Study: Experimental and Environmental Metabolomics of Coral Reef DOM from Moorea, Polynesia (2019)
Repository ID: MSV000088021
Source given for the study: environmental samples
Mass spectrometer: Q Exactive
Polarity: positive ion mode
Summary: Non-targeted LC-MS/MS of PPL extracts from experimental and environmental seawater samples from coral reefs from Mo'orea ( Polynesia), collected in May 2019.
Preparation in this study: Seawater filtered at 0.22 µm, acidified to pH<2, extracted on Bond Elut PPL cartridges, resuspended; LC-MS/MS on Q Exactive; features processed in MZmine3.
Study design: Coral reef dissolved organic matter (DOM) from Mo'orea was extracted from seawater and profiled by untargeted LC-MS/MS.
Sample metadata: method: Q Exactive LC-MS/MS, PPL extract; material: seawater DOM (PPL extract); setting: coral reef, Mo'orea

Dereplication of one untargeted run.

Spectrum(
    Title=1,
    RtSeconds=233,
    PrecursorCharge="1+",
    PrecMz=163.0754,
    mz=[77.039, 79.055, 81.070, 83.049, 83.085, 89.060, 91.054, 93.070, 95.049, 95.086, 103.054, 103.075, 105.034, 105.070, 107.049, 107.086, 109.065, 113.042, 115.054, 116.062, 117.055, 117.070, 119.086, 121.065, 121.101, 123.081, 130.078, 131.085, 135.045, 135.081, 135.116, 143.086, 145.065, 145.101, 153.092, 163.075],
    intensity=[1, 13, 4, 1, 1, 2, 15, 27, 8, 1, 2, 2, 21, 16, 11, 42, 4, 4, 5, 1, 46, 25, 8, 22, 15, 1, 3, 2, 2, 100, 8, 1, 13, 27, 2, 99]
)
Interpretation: The ion is C10H11O2+. Confidence 1.00.

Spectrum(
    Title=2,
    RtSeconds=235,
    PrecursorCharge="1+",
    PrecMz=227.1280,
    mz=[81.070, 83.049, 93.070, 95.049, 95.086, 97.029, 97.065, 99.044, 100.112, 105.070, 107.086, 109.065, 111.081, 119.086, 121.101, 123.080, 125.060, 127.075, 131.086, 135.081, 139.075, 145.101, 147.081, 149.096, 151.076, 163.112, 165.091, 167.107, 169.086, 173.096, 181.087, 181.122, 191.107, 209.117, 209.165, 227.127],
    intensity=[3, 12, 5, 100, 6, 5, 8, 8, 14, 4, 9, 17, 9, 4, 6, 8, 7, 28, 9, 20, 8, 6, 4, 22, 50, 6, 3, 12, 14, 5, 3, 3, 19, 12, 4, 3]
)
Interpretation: The ion is C12H19O4+. Confidence 1.00.

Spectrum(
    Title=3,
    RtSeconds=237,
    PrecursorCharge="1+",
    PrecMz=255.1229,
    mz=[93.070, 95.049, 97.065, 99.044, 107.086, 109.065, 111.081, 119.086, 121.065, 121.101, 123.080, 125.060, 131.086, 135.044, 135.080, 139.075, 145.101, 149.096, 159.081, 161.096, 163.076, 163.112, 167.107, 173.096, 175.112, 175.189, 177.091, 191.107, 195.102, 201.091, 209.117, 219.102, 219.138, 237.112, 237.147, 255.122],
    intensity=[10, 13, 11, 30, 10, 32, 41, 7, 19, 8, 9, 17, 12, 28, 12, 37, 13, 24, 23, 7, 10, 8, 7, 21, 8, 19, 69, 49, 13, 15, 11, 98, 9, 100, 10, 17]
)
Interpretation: The ion is C13H19O5+. Confidence 1.00.

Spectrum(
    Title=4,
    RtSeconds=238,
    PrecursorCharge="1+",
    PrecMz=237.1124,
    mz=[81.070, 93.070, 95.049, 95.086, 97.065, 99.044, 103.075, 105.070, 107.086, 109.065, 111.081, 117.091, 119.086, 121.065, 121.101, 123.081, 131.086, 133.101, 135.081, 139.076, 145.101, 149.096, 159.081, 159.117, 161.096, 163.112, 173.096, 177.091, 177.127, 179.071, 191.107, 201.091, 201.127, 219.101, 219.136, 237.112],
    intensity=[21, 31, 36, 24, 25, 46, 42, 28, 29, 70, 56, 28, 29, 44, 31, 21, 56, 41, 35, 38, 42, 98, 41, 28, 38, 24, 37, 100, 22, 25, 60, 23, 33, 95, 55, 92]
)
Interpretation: The ion is C13H17O4+. Confidence 1.00.

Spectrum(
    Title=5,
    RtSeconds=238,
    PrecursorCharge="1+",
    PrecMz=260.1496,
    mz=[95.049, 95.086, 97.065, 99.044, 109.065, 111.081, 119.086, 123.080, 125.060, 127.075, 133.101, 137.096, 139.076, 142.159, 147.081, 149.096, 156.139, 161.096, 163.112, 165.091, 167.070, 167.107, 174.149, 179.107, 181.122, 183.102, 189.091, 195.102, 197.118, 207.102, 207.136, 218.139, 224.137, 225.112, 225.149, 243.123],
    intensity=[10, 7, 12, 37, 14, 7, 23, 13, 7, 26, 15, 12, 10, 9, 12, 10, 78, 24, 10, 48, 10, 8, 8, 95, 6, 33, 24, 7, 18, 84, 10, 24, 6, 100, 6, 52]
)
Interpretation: The ion is C12H22NO5+. Confidence 1.00.

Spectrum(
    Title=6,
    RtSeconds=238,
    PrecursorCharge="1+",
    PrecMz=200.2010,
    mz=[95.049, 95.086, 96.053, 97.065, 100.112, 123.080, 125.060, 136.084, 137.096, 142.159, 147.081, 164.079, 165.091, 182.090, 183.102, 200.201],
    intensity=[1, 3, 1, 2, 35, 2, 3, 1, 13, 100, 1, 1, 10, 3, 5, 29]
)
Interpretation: C12H26NO+; most likely C12H25NO as [M+H]+. No structure assigned. Confidence 0.98.
Candidates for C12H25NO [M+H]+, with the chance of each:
- 4-(dibutylamino)butan-2-one, CCCCN(CCCC)CCC(C)=O, p=0.11
- none of these, p=0.89

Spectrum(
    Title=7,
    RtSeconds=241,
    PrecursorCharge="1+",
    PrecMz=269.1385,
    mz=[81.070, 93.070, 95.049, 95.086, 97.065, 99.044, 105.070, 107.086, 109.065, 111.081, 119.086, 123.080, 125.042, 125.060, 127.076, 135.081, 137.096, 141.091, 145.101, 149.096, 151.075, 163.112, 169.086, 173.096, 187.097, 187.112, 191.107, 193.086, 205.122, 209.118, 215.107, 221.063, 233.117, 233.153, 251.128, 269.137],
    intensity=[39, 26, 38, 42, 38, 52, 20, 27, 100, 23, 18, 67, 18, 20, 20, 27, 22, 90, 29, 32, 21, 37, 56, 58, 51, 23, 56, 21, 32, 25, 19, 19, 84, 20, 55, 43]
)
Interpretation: The ion is C14H21O5+. Confidence 0.99.

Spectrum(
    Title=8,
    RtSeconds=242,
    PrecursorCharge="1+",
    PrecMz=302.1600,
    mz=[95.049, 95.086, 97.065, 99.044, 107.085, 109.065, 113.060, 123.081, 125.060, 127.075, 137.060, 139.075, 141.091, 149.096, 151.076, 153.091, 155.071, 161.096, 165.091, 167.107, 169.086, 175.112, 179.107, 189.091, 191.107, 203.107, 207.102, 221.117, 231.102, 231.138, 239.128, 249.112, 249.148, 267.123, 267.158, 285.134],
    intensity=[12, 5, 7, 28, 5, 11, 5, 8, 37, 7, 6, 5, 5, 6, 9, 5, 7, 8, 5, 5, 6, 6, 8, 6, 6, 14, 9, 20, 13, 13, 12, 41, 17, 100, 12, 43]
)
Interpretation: C14H24NO6+; most likely C14H20O6 as [M+NH4]+. No structure assigned. Confidence 0.96.
